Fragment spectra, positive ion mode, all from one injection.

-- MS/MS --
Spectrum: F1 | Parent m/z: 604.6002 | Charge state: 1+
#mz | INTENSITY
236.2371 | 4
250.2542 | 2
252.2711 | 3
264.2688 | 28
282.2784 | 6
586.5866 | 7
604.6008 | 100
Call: Composition C40H78NO2+; not identified further. Class: Sphingolipids. Confidence 1.00. tR 8.5 min.
Peak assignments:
236.2371 C16H30N+
264.2688 C18H34N+
282.2784 C18H36NO+
604.6008 precursor

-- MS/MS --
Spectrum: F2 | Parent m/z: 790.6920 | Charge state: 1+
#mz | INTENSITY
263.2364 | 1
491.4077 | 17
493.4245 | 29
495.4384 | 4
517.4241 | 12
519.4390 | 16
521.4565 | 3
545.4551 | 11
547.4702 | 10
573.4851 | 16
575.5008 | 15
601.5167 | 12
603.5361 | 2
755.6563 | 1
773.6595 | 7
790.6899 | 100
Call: Lipid: TG 46:3 (C49H88O6, [M+NH4]+). tR 9.7 min.
Peak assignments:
263.2364 C18H31O+
491.4077 C31H55O4+
493.4245 C31H57O4+
495.4384 C31H59O4+
517.4241 C33H57O4+
519.4390 C33H59O4+
521.4565 C33H61O4+
545.4551 C35H61O4+
547.4702 C35H63O4+
573.4851 C37H65O4+
575.5008 C37H67O4+
601.5167 C39H69O4+
603.5361 C39H71O4+
755.6563 C49H87O5+
790.6899 precursor

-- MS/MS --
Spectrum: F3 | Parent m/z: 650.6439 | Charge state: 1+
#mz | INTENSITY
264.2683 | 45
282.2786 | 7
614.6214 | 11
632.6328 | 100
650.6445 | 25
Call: Cer 18:1;O2/24:0, C42H83NO3, [M+H]+; ceramide by its class-specific fragments. tR 8.9 min.
Peak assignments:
264.2683 C18H34N+
282.2786 C18H36NO+
614.6214 C42H80NO+
632.6328 C42H82NO2+
650.6445 precursor

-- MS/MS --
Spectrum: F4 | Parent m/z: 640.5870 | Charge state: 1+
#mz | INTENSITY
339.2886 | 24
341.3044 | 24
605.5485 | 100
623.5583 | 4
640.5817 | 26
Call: C39H78NO5+; most likely C39H74O5 as [M+NH4]+. No structure assigned. Confidence 1.00. tR 8.5 min.
Peak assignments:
339.2886 C21H39O3+
341.3044 C21H41O3+
605.5485 C39H73O4+
623.5583 C39H75O5+
640.5817 precursor

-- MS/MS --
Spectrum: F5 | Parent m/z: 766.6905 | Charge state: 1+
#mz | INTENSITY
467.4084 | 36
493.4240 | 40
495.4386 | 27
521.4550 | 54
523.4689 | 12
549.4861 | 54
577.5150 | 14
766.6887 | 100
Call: Lipid: TG 44:1 (C47H88O6, [M+NH4]+). tR 9.8 min.
Peak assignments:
467.4084 C29H55O4+
493.4240 C31H57O4+
495.4386 C31H59O4+
521.4550 C33H61O4+
523.4689 C33H63O4+
549.4861 C35H65O4+
577.5150 C37H69O4+
766.6887 precursor

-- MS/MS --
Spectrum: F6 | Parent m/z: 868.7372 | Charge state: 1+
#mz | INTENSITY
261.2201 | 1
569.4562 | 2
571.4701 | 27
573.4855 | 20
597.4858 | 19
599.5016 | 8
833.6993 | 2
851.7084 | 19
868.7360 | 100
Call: triacylglycerol; TG 52:6; C55H94O6; [M+NH4]+. tR 9.8 min.
Peak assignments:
261.2201 C18H29O+
569.4562 C37H61O4+
571.4701 C37H63O4+
573.4855 C37H65O4+
597.4858 C39H65O4+
599.5016 C39H67O4+
833.6993 C55H93O5+
851.7084 C55H95O6+
868.7360 precursor

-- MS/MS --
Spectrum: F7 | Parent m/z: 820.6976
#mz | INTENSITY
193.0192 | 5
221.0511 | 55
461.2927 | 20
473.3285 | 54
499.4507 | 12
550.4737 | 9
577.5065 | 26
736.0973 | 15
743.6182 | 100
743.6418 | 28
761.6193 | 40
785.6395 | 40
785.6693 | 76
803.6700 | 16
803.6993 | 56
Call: Unassigned. tR 9.8 min.

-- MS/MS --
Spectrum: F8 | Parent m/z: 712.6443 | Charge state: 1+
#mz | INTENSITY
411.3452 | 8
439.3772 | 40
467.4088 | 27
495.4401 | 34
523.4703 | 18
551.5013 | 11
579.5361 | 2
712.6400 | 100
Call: triacylglycerol; TG 40:0; C43H82O6; [M+NH4]+. tR 9.5 min.
Peak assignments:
411.3452 C25H47O4+
439.3772 C27H51O4+
467.4088 C29H55O4+
495.4401 C31H59O4+
523.4703 C33H63O4+
551.5013 C35H67O4+
712.6400 precursor

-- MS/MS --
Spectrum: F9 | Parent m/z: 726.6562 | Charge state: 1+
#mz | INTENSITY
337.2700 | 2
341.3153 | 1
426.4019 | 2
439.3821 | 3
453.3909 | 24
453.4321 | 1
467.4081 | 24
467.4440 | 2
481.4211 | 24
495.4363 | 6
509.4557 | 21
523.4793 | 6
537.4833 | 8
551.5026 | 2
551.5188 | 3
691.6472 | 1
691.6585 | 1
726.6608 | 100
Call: Lipid: TG 41:0 (C44H84O6, [M+NH4]+). tR 9.6 min.
Peak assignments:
453.3909 C28H53O4+
467.4081 C29H55O4+
467.4440 C30H59O3+
509.4557 C32H61O4+
551.5026 C35H67O4+
726.6608 precursor

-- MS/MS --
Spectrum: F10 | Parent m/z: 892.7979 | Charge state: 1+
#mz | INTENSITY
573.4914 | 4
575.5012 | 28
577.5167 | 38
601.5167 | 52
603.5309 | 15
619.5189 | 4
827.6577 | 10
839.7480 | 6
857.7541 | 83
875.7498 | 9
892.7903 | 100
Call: C55H106NO7+; most likely C55H102O7 as [M+NH4]+. No structure assigned. Class: Glycerolipids. Confidence 0.97. tR 9.5 min.
Peak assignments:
575.5012 C37H67O4+
577.5167 C37H69O4+
603.5309 C39H71O4+
839.7480 C55H99O5+
857.7541 C55H101O6+
892.7903 precursor

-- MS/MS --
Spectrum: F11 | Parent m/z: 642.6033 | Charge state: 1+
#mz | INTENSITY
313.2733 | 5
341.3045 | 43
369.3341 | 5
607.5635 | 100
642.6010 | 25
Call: [M+NH4]+ of DG 18:0_18:0, C39H76O5 (rule-based lipid annotation). tR 8.9 min.
Peak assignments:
313.2733 C19H37O3+
341.3045 C21H41O3+
369.3341 C23H45O3+
607.5635 C39H75O4+
642.6010 precursor

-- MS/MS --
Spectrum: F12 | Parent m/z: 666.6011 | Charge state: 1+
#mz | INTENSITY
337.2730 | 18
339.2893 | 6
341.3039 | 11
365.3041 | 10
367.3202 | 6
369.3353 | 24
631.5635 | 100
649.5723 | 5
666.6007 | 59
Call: Level 3: DG 38:2 | C41H76O5 | [M+NH4]+. tR 8.6 min.
Peak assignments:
337.2730 C21H37O3+
339.2893 C21H39O3+
341.3039 C21H41O3+
365.3041 C23H41O3+
367.3202 C23H43O3+
369.3353 C23H45O3+
631.5635 C41H75O4+
649.5723 C41H77O5+
666.6007 precursor

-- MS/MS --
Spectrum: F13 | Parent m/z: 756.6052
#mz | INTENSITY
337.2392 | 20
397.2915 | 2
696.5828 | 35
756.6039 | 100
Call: Unknown. tR 9.3 min.

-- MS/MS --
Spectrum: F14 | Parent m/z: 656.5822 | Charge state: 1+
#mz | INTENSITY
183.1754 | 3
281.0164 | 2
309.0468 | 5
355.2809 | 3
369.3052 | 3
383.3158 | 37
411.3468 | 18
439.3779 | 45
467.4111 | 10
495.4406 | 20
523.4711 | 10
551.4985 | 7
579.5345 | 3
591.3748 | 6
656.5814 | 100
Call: triacylglycerol; TG 36:0; C39H74O6; [M+NH4]+. tR 8.8 min.
Peak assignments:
383.3158 C23H43O4+
411.3468 C25H47O4+
439.3779 C27H51O4+
467.4111 C29H55O4+
495.4406 C31H59O4+
523.4711 C33H63O4+
579.5345 C37H71O4+
656.5814 precursor

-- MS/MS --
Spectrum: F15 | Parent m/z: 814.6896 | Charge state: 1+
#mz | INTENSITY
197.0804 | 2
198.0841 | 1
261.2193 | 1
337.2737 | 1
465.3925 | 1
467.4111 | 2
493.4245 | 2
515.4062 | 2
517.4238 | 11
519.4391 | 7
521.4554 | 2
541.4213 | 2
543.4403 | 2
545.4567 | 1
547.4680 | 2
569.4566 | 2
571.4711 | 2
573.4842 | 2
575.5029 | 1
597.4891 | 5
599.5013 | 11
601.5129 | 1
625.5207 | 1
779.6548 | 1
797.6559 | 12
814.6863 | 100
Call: [M+NH4]+ of TG 48:5, C51H88O6 (rule-based lipid annotation). tR 9.5 min.
Peak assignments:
197.0804 C10H13O4+
337.2737 C21H37O3+
465.3925 C29H53O4+
493.4245 C31H57O4+
515.4062 C33H55O4+
517.4238 C33H57O4+
519.4391 C33H59O4+
521.4554 C33H61O4+
541.4213 C35H57O4+
543.4403 C35H59O4+
545.4567 C35H61O4+
569.4566 C37H61O4+
571.4711 C37H63O4+
573.4842 C37H65O4+
575.5029 C37H67O4+
597.4891 C39H65O4+
599.5013 C39H67O4+
625.5207 C41H69O4+
779.6548 C51H87O5+
814.6863 precursor

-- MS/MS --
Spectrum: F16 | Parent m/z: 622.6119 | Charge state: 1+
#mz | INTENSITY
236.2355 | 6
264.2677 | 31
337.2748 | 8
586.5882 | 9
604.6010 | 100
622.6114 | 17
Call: [M+H]+ of Cer 18:1;O2/22:0, C40H79NO3 (rule-based lipid annotation). tR 8.5 min.
Peak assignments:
264.2677 C18H34N+
337.2748 C21H37O3+
586.5882 C40H76NO+
604.6010 C40H78NO2+
622.6114 precursor

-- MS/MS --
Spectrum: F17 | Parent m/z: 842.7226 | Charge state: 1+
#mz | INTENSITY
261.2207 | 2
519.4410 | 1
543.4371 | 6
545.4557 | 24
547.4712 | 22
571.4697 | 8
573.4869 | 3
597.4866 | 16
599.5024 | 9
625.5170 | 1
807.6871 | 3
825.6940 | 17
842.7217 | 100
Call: triacylglycerol; TG 50:5; C53H92O6; [M+NH4]+. tR 9.8 min.
Peak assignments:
261.2207 C18H29O+
519.4410 C33H59O4+
543.4371 C35H59O4+
545.4557 C35H61O4+
547.4712 C35H63O4+
571.4697 C37H63O4+
573.4869 C37H65O4+
597.4866 C39H65O4+
599.5024 C39H67O4+
625.5170 C41H69O4+
807.6871 C53H91O5+
825.6940 C53H93O6+
842.7217 precursor

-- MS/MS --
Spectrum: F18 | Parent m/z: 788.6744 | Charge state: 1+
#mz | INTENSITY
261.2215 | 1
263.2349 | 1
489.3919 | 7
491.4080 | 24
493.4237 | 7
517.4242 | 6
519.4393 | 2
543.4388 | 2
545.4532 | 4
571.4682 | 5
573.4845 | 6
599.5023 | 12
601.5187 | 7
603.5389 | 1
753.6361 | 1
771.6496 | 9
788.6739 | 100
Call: [M+NH4]+ of TG 46:4, C49H86O6 (rule-based lipid annotation). tR 9.4 min.
Peak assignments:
261.2215 C18H29O+
489.3919 C31H53O4+
491.4080 C31H55O4+
493.4237 C31H57O4+
517.4242 C33H57O4+
519.4393 C33H59O4+
543.4388 C35H59O4+
545.4532 C35H61O4+
571.4682 C37H63O4+
573.4845 C37H65O4+
599.5023 C39H67O4+
601.5187 C39H69O4+
753.6361 C49H85O5+
771.6496 C49H87O6+
788.6739 precursor

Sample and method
Sample origin: Homo sapiens
Sample metadata: material: plasma
Study: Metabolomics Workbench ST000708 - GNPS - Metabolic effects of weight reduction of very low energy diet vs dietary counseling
Tags: Metabolomics Workbench, ST000708, MS analysis
